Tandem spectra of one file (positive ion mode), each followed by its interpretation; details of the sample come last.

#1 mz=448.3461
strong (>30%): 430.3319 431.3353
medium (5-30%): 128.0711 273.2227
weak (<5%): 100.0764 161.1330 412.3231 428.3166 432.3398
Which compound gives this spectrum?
Ion formula C27H46NO4+; adduct and structure open. (p = 1.00). RT 262 s.
Peaks:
m/z 128.0711 C6H10NO2+
m/z 273.2227 C19H29O+
m/z 430.3319 C27H44NO3+ loss of H2O

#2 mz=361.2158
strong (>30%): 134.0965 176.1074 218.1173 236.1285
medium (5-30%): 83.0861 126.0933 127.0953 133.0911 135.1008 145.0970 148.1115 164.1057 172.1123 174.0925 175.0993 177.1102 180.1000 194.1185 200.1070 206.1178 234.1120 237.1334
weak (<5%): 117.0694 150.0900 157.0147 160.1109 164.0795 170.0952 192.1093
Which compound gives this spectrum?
Ion C20H29N2O4+, likely [M+H]+ of C20H28N2O4; structure open. (p = 0.94). RT 276 s.
Peaks:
m/z 83.0861 C6H11+
m/z 126.0933 C7H12NO+
m/z 134.0965 C9H12N+
m/z 145.0970 C6H13N2O2+
m/z 148.1115 C10H14N+
m/z 164.1057 C10H14NO+
m/z 172.1123 C12H14N+
m/z 174.0925 C11H12NO+
m/z 176.1074 C11H14NO+
m/z 180.1000 C10H14NO2+
m/z 194.1185 C11H16NO2+
m/z 200.1070 C13H14NO+
m/z 206.1178 C12H16NO2+
m/z 218.1173 C13H16NO2+
m/z 234.1120 C13H16NO3+
m/z 236.1285 C13H18NO3+

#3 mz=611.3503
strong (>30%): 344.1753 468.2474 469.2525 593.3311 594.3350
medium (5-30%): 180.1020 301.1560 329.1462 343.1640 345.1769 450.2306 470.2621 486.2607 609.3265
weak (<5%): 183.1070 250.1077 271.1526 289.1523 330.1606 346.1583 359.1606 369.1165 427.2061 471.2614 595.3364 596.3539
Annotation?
Ion C33H47N4O7+, likely [M+H]+ of C33H46N4O7; structure open. Class: Tetrapyrroles and derivatives. (p = 0.98). RT 257 s.
Chance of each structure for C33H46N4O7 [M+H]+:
CCC1C(C=C2NC(Cc3[nH]c(CC4NC(=O)C(C(C)O)=C4C)c(C)c3CCC(=O)O)=C(CCC(=O)O)C2C)NC(=O)C1C, p=0.06
CC=C1C(O)NC(Cc2[nH]c(C=c3[nH]c(=C(O)C4NC(=O)C(C)C4CC)c(C)c3CCC(=O)O)c(CCC(=O)O)c2C)C1C, p=0.06
something else, p=0.88
Peaks:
m/z 180.1020 C10H14NO2+
m/z 183.1070 C4H15N4O4+
m/z 344.1753 C22H22N3O+
m/z 450.2306 C27H32NO5+
m/z 468.2474 C26H34N3O5+
m/z 470.2621 C26H36N3O5+
m/z 593.3311 C33H45N4O6+ loss of H2O

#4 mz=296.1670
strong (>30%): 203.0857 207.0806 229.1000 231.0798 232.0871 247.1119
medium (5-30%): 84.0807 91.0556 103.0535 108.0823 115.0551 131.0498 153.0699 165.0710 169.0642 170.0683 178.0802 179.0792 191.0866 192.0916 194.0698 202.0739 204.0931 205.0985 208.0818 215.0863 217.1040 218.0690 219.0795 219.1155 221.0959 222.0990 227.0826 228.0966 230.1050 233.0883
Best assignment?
Ion C19H22NO2+, likely [M+H]+ of C19H21NO2; structure open. Class: Dibenzocycloheptenes. (p = 0.96). RT 217 s.
Peaks:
m/z 84.0807 C5H10N+
m/z 91.0556 C7H7+
m/z 103.0535 C8H7+
m/z 108.0823 C7H10N+
m/z 115.0551 C9H7+
m/z 131.0498 C9H7O+
m/z 153.0699 C12H9+
m/z 165.0710 C13H9+
m/z 169.0642 C12H9O+
m/z 191.0866 C15H11+
m/z 203.0857 C16H11+ loss of C3H11NO2
m/z 207.0806 C15H11O+ loss of C4H11NO
m/z 215.0863 C17H11+ loss of C2H11NO2
m/z 217.1040 C17H13+ loss of C2H9NO2
m/z 219.0795 C16H11O+ loss of C3H11NO
m/z 219.1155 C17H15+ loss of C2H7NO2
m/z 221.0959 C16H13O+ loss of C3H9NO
m/z 229.1000 C18H13+ loss of CH9NO2
m/z 247.1119 C18H15O+ loss of CH7NO

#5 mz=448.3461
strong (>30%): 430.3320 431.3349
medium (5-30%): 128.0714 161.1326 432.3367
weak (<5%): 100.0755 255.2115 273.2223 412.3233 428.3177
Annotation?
Ion formula C27H46NO4+; adduct and structure open. Class: Steroids and steroid derivatives. (p = 1.00). RT 264 s.
Peaks:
m/z 100.0755 C5H10NO+
m/z 128.0714 C6H10NO2+
m/z 161.1326 C12H17+
m/z 273.2223 C19H29O+
m/z 430.3320 C27H44NO3+ loss of H2O

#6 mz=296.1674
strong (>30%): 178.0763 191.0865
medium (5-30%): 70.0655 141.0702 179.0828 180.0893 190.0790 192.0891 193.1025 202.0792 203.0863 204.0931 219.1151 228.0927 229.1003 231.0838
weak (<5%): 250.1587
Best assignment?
Ion formula C19H22NO2+; adduct and structure open. (p = 0.99). RT 205 s.
Peaks:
m/z 70.0655 C4H8N+
m/z 141.0702 C11H9+
m/z 191.0865 C15H11+
m/z 193.1025 C15H13+
m/z 203.0863 C16H11+ loss of C3H11NO2
m/z 219.1151 C17H15+ loss of C2H7NO2
m/z 229.1003 C18H13+ loss of CH9NO2
m/z 250.1587 C18H20N+ loss of CH2O2

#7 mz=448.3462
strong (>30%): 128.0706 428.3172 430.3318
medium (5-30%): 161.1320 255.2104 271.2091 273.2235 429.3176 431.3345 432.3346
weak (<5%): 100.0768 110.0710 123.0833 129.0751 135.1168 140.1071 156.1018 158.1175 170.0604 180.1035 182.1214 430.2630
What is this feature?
Ion formula C27H46NO4+; adduct and structure open. Class: Steroids and steroid derivatives. (p = 1.00). RT 278 s.
Peaks:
m/z 128.0706 C6H10NO2+
m/z 140.1071 C8H14NO+
m/z 161.1320 C12H17+
m/z 255.2104 C19H27+
m/z 271.2091 C19H27O+
m/z 273.2235 C19H29O+
m/z 430.3318 C27H44NO3+ loss of H2O

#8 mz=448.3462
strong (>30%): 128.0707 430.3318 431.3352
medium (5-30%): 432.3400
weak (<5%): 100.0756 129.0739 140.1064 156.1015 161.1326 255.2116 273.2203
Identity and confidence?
Ion formula C27H46NO4+; adduct and structure open. (p = 1.00). RT 269 s.
Peaks:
m/z 128.0707 C6H10NO2+
m/z 161.1326 C12H17+
m/z 273.2203 C19H29O+
m/z 430.3318 C27H44NO3+ loss of H2O

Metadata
Organism: Homo sapiens
Mass spectrometer: maXis
Preparation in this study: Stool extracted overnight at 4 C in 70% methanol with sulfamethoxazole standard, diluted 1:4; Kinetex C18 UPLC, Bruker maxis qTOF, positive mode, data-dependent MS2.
Clinical group: Crohn's disease
Material: feces
Dataset: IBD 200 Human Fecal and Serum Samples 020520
